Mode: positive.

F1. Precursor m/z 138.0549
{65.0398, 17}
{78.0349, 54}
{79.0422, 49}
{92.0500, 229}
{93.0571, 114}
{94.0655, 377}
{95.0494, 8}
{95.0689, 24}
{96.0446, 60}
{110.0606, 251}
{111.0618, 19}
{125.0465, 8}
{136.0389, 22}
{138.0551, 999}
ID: Ion formula C7H8NO2+; adduct and structure open. Class: Pyridines and derivatives. Estimated probability 1.00. tR 0.3 min.
Peaks:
  78.0349 C5H4N+
  79.0422 C5H5N+•
  92.0500 C6H6N+
  93.0571 C6H7N+•
  94.0655 C6H8N+
  96.0446 C5H6NO+
  110.0606 C6H8NO+
  138.0551 precursor

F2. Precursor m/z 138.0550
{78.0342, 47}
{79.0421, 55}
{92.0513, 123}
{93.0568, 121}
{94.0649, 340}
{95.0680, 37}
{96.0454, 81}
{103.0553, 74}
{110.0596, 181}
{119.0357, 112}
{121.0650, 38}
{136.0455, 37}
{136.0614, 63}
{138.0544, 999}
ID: Ion formula C7H8NO2+; adduct and structure open. Class: Pyridines and derivatives. Estimated probability 1.00. tR 0.4 min.
Peaks:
  78.0342 C5H4N+
  79.0421 C5H5N+•
  93.0568 C6H7N+•
  94.0649 C6H8N+
  96.0454 C5H6NO+
  110.0596 C6H8NO+
  119.0357 C7H5NO+•
  138.0544 precursor

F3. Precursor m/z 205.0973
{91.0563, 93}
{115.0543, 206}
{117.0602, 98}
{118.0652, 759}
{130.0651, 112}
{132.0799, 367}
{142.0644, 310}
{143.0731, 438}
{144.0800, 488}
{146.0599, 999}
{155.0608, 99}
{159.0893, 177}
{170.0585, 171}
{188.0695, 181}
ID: C11H12N2O2, seen as [M+H]+. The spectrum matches Tryptophan, c1(CC(N)C(=O)O)c[nH]c2ccccc12 (MSI level 2). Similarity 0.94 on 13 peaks. tR 0.9 min.
Peaks:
  115.0543 C9H7+
  118.0652 C8H8N+ (*c1c[nH]c2ccccc12)
  130.0651 C9H8N+ indolylmethyl (quinolinium)
  132.0799 C9H10N+ (*Cc1c[nH]c2ccccc12)
  142.0644 C10H8N+
  143.0731 C10H9N+•
  144.0800 C10H10N+
  146.0599 C9H8NO+
  188.0695 C11H10NO2+

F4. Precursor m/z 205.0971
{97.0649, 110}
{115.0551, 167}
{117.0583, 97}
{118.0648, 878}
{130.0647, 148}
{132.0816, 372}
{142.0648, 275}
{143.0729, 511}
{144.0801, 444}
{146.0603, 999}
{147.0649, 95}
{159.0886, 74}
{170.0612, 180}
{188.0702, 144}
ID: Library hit: Tryptophan; C11H12N2O2; [M+H]+; NC(Cc1c[nH]c2ccccc12)C(=O)O. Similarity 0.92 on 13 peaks. tR 1.0 min.
Peaks:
  115.0551 C9H7+
  118.0648 C8H8N+ (*c1c[nH]c2ccccc12)
  130.0647 C9H8N+ indolylmethyl (quinolinium)
  132.0816 C9H10N+ (*Cc1c[nH]c2ccccc12)
  142.0648 C10H8N+
  143.0729 C10H9N+•
  144.0801 C10H10N+
  146.0603 C9H8NO+
  170.0612 C11H8NO+
  188.0702 C11H10NO2+

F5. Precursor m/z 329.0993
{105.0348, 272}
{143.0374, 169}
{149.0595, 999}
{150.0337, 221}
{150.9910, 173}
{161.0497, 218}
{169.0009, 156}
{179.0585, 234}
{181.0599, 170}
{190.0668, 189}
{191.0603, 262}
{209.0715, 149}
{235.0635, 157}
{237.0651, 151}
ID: Unassigned. tR 1.0 min.

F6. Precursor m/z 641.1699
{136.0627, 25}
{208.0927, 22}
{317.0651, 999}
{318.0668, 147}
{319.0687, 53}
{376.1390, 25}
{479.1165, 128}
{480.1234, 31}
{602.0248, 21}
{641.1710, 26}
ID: Ion formula C28H33O17+; adduct and structure open. Estimated probability 1.00. tR 1.1 min.
Peaks:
  317.0651 C16H13O7+
  479.1165 C22H23O12+
  641.1710 precursor

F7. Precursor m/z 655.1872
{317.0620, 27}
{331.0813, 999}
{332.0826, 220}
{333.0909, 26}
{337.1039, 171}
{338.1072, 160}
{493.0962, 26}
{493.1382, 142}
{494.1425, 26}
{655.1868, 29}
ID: Ion formula C29H35O17+; adduct and structure open. Estimated probability 0.99. tR 1.5 min.
Peaks:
  331.0813 C17H15O7+
  338.1072 C27H14+•
  655.1868 precursor

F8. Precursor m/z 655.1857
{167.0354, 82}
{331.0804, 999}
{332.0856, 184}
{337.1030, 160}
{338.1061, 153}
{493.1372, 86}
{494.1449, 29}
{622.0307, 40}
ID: Ion formula C29H35O17+; adduct and structure open. Estimated probability 0.99. tR 1.5 min.
Peaks:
  331.0804 C17H15O7+

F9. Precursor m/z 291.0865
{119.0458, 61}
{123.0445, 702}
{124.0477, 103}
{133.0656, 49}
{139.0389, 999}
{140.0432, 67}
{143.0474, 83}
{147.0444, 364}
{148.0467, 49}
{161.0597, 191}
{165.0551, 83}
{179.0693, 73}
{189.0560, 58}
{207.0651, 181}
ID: Neutral formula C15H14O6 ([M+H]+); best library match epicatechin, SMILES Oc1cc(O)c2c(c1)OC(c1ccc(O)c(O)c1)C(O)C2. Ambiguous: 3`,4,4`,5,7-Pentahydroxyflavan (Oc1cc(O)c2c(c1)OC(c1ccc(O)c(O)c1)CC2O) fits too. Class: Phenylpropanoids and polyketides / Flavonoids. tR 1.6 min.
Peaks:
  123.0445 C7H7O2+
  133.0656 C9H9O+
  139.0389 C7H7O3+
  147.0444 C9H7O2+
  161.0597 C10H9O2+
  165.0551 C9H9O3+
  179.0693 C10H11O3+
  189.0560 C11H9O3+
  207.0651 C11H11O4+

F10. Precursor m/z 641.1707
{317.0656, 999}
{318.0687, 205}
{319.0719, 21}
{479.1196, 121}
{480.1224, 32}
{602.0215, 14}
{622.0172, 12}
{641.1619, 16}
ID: Ion formula C28H33O17+; adduct and structure open. Class: Flavonoids. Estimated probability 1.00. tR 1.6 min.
Peaks:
  317.0656 C16H13O7+
  479.1196 C22H23O12+

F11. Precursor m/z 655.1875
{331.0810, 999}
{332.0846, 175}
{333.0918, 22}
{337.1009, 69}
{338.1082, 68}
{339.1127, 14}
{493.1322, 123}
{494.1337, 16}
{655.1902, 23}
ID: Ion formula C29H35O17+; adduct and structure open. Estimated probability 0.99. tR 2.0 min.
Peaks:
  331.0810 C17H15O7+
  493.1322 C23H25O12+
  655.1902 precursor

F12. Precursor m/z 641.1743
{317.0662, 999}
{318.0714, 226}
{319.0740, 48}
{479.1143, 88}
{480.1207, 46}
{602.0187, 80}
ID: Ion formula C28H33O17+; adduct and structure open. Class: Flavonoids. Estimated probability 1.00. tR 2.1 min.
Peaks:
  317.0662 C16H13O7+

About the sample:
Source given for the study: food metagenome
Instrument: maXis
Study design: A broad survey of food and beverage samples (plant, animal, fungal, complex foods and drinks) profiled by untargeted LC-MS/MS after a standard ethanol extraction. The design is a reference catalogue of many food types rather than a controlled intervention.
Sample: extract: ethanol-water (19:1); material: Beans_dry_cooked_NS_as_to_type_and_as_to_fat_added_in_cooking; method: C18 reverse phase UHPLC, ESI positive, Bruker maXis impact HD; food category: food_source_plant; setting: solid material, frozen
Data set: GFOP - Food - Beverage - Data set 1
Tags: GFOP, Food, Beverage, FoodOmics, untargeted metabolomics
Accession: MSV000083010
